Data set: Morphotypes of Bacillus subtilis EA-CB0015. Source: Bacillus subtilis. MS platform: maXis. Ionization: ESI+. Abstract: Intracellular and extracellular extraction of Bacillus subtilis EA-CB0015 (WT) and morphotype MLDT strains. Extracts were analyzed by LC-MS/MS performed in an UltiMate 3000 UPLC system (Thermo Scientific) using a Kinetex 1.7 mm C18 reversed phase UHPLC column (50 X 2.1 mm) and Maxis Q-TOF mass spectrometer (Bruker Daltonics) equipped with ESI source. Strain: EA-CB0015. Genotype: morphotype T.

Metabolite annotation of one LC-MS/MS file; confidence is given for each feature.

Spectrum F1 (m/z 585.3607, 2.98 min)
# >25%
215.1391 [C10H19N2O3+]; 254.1466 [C7H20N5O5+]; 272.1580 [C7H22N5O6+]
# 5-25%
171.1138 [C8H15N2O2+]; 212.1388; 216.1411; 231.0990; 325.2208; 343.2375; 558.0212
Call: Ion C27H49N6O8+, likely [M+H]+ of C27H48N6O8; structure open.

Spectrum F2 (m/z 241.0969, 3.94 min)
# >25%
167.0595 [C11H7N2+ (C3H6O2 lost)]; 185.0712 [C11H9N2O+ (C3H4O lost)]; 211.0870 [C13H11N2O+ (CH2O lost)]; 223.0889 [C14H11N2O+ (H2O lost)]
# 5-25%
169.0770 [C11H9N2+ (C3H4O2 lost)]; 193.0825; 206.0799; 212.0904; 224.0904; 241.0958 [C14H13N2O2+ precursor]
Call: Ion C14H13N2O2+, likely [M+H]+ of C14H12N2O2; structure open.
Possible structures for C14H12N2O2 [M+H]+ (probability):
  3-hydroxy-1-(9H-pyrido[3,4-b]indol-1-yl)propan-1-one, O=C(CCO)c1nccc2c1[nH]c1ccccc12 (in silico) 0.19
  none of these 0.81

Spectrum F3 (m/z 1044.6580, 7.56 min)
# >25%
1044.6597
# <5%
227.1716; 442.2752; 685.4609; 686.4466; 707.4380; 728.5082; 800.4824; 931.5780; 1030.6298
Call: Surfactin B, CC(C)CCCCCCCCC1CC(=O)NC(CCC(=O)O)C(=O)NC(CC(C)C)C(=O)NC(CC(C)C)C(=O)NC(C(C)C)C(=O)NC(CC(=O)O)C(=O)NC(CC(C)C)C(=O)NC(CC(C)C)C(=O)O1 or a close isomer (C52H91N7O13, [M+Na]+).
Possible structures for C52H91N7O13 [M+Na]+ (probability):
  Surfactin B, CC(C)CCCCCCCCC1CC(=O)NC(CCC(=O)O)C(=O)NC(CC(C)C)C(=O)NC(CC(C)C)C(=O)NC(C(C)C)C(=O)NC(CC(=O)O)C(=O)NC(CC(C)C)C(=O)NC(CC(C)C)C(=O)O1 0.27
  Surfactin, CCCCCCCCCCCC1CC(=O)NC(CCC(=O)O)C(=O)NC(CC(C)C)C(=O)NC(CC(C)C)C(=O)NC(C(C)C)C(=O)NC(CC(=O)O)C(=O)NC(CC(C)C)C(=O)NC(CC(C)C)C(=O)O1 0.09
  [Leu4]Surfactin, CC(C)CCCCCCCC1CC(=O)NC(CCC(=O)O)C(=O)NC(CC(C)C)C(=O)NC(CC(C)C)C(=O)NC(CC(C)C)C(=O)NC(CC(=O)O)C(=O)NC(CC(C)C)C(=O)NC(CC(C)C)C(=O)O1 0.05
  none of these 0.59

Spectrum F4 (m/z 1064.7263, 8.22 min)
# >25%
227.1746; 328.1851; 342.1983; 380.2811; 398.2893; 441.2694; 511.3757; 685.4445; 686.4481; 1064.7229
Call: Ion C55H98N7O13+, likely [M+H]+ of C55H97N7O13; structure open. Class: Peptidomimetics.
